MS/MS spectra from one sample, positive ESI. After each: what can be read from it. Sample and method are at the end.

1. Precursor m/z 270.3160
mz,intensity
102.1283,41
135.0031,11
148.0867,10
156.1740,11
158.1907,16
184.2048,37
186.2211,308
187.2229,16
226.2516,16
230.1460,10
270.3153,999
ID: Ion formula C18H40N+; adduct and structure open. Likely class: Organonitrogen compounds. RT = 10.7 min.
Annotated peaks: 270.3153 = precursor; 186.2211 = C12H28N+ (loss of C6H12); 158.1907 = C10H24N+ (loss of C8H16); 102.1283 = C6H16N+ (loss of C12H24)

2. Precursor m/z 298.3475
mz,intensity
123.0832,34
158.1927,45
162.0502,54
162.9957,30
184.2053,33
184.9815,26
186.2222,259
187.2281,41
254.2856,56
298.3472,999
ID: Ion formula C20H44N+; adduct and structure open. RT = 11.5 min.
Annotated peaks: 298.3472 = precursor; 186.2222 = C12H28N+ (loss of C8H16); 184.2053 = C12H26N+ (loss of C8H18)

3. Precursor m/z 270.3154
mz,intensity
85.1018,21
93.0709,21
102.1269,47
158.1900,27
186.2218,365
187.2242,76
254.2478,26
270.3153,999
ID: Ion formula C18H40N+; adduct and structure open. Likely class: Organonitrogen compounds. RT = 8.2 min.
Annotated peaks: 270.3153 = precursor; 186.2218 = C12H28N+ (loss of C6H12); 158.1900 = C10H24N+ (loss of C8H16); 102.1269 = C6H16N+ (loss of C12H24); 85.1018 = C6H13+ (loss of C12H27N)

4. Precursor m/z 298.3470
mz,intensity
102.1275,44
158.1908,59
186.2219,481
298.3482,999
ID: Ion formula C20H44N+; adduct and structure open. Likely class: Organonitrogen compounds. RT = 9.9 min.
Annotated peaks: 298.3482 = precursor; 186.2219 = C12H28N+ (loss of C8H16); 158.1908 = C10H24N+ (loss of C10H20); 102.1275 = C6H16N+ (loss of C14H28)

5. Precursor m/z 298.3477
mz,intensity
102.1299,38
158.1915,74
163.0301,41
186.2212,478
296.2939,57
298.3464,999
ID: Ion formula C20H44N+; adduct and structure open. Likely class: Organonitrogen compounds. RT = 14.0 min.
Annotated peaks: 298.3464 = precursor; 186.2212 = C12H28N+ (loss of C8H16)

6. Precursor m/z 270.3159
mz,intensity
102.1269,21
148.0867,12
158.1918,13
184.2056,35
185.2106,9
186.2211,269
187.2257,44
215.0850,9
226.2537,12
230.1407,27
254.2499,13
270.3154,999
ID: Ion formula C18H40N+; adduct and structure open. RT = 14.0 min.
Annotated peaks: 270.3154 = precursor; 226.2537 = C15H32N+ (loss of C3H8); 186.2211 = C12H28N+ (loss of C6H12); 184.2056 = C12H26N+ (loss of C6H14); 102.1269 = C6H16N+ (loss of C12H24)

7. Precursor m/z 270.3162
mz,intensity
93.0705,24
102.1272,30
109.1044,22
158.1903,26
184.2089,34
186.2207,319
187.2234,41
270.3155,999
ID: Ion formula C18H40N+; adduct and structure open. Likely class: Organonitrogen compounds. RT = 8.6 min.
Annotated peaks: 270.3155 = precursor; 186.2207 = C12H28N+ (loss of C6H12); 158.1903 = C10H24N+ (loss of C8H16); 102.1272 = C6H16N+ (loss of C12H24)

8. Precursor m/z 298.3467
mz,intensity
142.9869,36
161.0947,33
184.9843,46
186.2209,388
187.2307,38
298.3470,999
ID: Ion formula C20H44N+; adduct and structure open. Likely class: Organonitrogen compounds. RT = 9.7 min.
Annotated peaks: 298.3470 = precursor; 186.2209 = C12H28N+ (loss of C8H16)

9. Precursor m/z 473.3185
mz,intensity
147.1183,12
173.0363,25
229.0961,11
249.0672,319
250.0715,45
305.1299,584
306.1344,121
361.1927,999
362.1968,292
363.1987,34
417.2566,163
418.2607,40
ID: C29H46O3P+; most likely C29H45O3P as [M+H]+. No structure assigned. Likely class: Benzene and substituted derivatives. RT = 7.9 min.
Candidates for C29H45O3P [M+H]+, with the chance of each: 0.25 CC(C)(C)c1ccc(OP(C)(=O)Oc2ccc(C(C)(C)C)cc2C(C)(C)C)c(C(C)(C)C)c1; 0.14 bis(2,4-ditert-butylphenyl) methyl phosphite, COP(Oc1ccc(C(C)(C)C)cc1C(C)(C)C)Oc1ccc(C(C)(C)C)cc1C(C)(C)C; 0.11 Cc1cc(C(C)(C)C)c(OP(O)Oc2ccc(C(C)(C)C)cc2C(C)(C)C)c(C(C)(C)C)c1; 0.50 none of these
Annotated peaks: 417.2566 = C25H38O3P+ (loss of C4H8); 361.1927 = C21H30O3P+ (loss of C8H16); 305.1299 = C17H22O3P+ (loss of C12H24); 249.0672 = C13H14O3P+

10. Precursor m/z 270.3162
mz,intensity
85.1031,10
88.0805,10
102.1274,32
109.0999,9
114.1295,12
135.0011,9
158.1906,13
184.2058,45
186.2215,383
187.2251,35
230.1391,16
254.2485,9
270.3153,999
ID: Ion formula C18H40N+; adduct and structure open. RT = 10.3 min.
Annotated peaks: 270.3153 = precursor; 186.2215 = C12H28N+ (loss of C6H12); 184.2058 = C12H26N+ (loss of C6H14); 102.1274 = C6H16N+ (loss of C12H24)

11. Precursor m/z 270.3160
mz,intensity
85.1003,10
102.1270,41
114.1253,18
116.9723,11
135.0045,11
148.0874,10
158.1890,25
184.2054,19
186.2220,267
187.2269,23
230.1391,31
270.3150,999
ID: Ion formula C18H40N+; adduct and structure open. RT = 10.2 min.
Annotated peaks: 270.3150 = precursor; 186.2220 = C12H28N+ (loss of C6H12); 184.2054 = C12H26N+ (loss of C6H14); 102.1270 = C6H16N+ (loss of C12H24)

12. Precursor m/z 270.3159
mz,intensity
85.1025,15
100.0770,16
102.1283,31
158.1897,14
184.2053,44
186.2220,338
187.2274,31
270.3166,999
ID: Ion formula C18H40N+; adduct and structure open. Likely class: Organonitrogen compounds. RT = 9.7 min.
Annotated peaks: 270.3166 = precursor; 186.2220 = C12H28N+ (loss of C6H12); 184.2053 = C12H26N+ (loss of C6H14); 158.1897 = C10H24N+ (loss of C8H16); 102.1283 = C6H16N+ (loss of C12H24)

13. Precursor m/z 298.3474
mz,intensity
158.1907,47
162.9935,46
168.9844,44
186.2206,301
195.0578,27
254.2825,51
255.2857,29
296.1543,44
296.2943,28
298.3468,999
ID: Ion formula C20H44N+; adduct and structure open. Likely class: Organonitrogen compounds. RT = 14.0 min.
Annotated peaks: 298.3468 = precursor; 186.2206 = C12H28N+ (loss of C8H16); 158.1907 = C10H24N+ (loss of C10H20)

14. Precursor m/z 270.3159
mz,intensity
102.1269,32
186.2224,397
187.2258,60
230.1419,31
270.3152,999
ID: Ion formula C18H40N+; adduct and structure open. Likely class: Organonitrogen compounds. RT = 9.2 min.
Annotated peaks: 270.3152 = precursor; 186.2224 = C12H28N+ (loss of C6H12); 102.1269 = C6H16N+ (loss of C12H24)

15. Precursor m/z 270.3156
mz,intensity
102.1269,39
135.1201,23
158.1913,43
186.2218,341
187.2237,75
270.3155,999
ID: Ion formula C18H40N+; adduct and structure open. Likely class: Organonitrogen compounds. RT = 8.7 min.
Annotated peaks: 270.3155 = precursor; 186.2218 = C12H28N+ (loss of C6H12); 102.1269 = C6H16N+ (loss of C12H24)

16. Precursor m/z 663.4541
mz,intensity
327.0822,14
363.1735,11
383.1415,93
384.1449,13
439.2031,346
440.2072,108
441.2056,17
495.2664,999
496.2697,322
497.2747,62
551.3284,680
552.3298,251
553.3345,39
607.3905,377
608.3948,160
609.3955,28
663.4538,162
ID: Tris(2,4-di-tert-butylphenyl)phosphate, C42H63O4P, [M+H]+, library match (level 2). SMILES CC(C)(C)c1ccc(OP(=O)(Oc2ccc(C(C)(C)C)cc2C(C)(C)C)Oc2ccc(C(C)(C)C)cc2C(C)(C)C)c(C(C)(C)C)c1. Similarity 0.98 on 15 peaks. RT = 9.8 min.
Annotated peaks: 663.4538 = precursor; 607.3905 = C38H56O4P+ (loss of C4H8); 551.3284 = C34H48O4P+ (loss of C8H16); 495.2664 = C30H40O4P+ (loss of C12H24); 439.2031 = C26H32O4P+; 383.1415 = C22H24O4P+

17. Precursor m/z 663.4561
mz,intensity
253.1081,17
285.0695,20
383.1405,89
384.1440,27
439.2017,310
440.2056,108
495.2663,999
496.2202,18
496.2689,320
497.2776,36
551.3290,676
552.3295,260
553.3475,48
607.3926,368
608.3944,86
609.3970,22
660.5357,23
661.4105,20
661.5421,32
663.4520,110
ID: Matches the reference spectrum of Tris(2,4-di-tert-butylphenyl)phosphate. Formula C42H63O4P, ion [M+H]+, structure CC(C)(C)c1ccc(OP(=O)(Oc2ccc(C(C)(C)C)cc2C(C)(C)C)Oc2ccc(C(C)(C)C)cc2C(C)(C)C)c(C(C)(C)C)c1. Belongs to Organic phosphoric acids and derivatives. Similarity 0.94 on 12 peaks. RT = 9.8 min.
Annotated peaks: 663.4520 = precursor; 607.3926 = C38H56O4P+ (loss of C4H8); 551.3290 = C34H48O4P+ (loss of C8H16); 495.2663 = C30H40O4P+ (loss of C12H24); 439.2017 = C26H32O4P+; 383.1405 = C22H24O4P+

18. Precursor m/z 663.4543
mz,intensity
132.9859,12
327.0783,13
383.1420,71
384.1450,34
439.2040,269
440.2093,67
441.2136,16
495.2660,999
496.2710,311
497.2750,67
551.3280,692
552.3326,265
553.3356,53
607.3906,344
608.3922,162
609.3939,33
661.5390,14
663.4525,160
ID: C42H63O4P, seen as [M+H]+. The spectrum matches Tris(2,4-di-tert-butylphenyl)phosphate, CC(C)(C)c1ccc(OP(=O)(Oc2ccc(C(C)(C)C)cc2C(C)(C)C)Oc2ccc(C(C)(C)C)cc2C(C)(C)C)c(C(C)(C)C)c1 (MSI level 2). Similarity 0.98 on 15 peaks. RT = 9.8 min.
Annotated peaks: 663.4525 = precursor; 607.3906 = C38H56O4P+ (loss of C4H8); 551.3280 = C34H48O4P+ (loss of C8H16); 495.2660 = C30H40O4P+ (loss of C12H24); 439.2040 = C26H32O4P+; 327.0783 = C18H16O4P+

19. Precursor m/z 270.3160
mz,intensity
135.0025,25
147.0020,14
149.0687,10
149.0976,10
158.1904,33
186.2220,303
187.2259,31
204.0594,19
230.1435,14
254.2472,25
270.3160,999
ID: Ion formula C18H40N+; adduct and structure open. Likely class: Organonitrogen compounds. RT = 11.8 min.
Annotated peaks: 270.3160 = precursor; 186.2220 = C12H28N+ (loss of C6H12); 158.1904 = C10H24N+ (loss of C8H16)

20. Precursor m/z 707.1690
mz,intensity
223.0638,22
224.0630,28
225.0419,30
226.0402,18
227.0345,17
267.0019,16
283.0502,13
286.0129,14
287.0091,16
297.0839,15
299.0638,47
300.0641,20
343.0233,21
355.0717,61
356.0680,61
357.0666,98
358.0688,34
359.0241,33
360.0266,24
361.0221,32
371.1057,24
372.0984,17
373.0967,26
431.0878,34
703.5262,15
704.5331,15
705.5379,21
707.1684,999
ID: No confident match or formula. RT = 8.0 min

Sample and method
Species: Homo sapiens
Mass spectrometer: maXis
Material: blood plasma
Dataset: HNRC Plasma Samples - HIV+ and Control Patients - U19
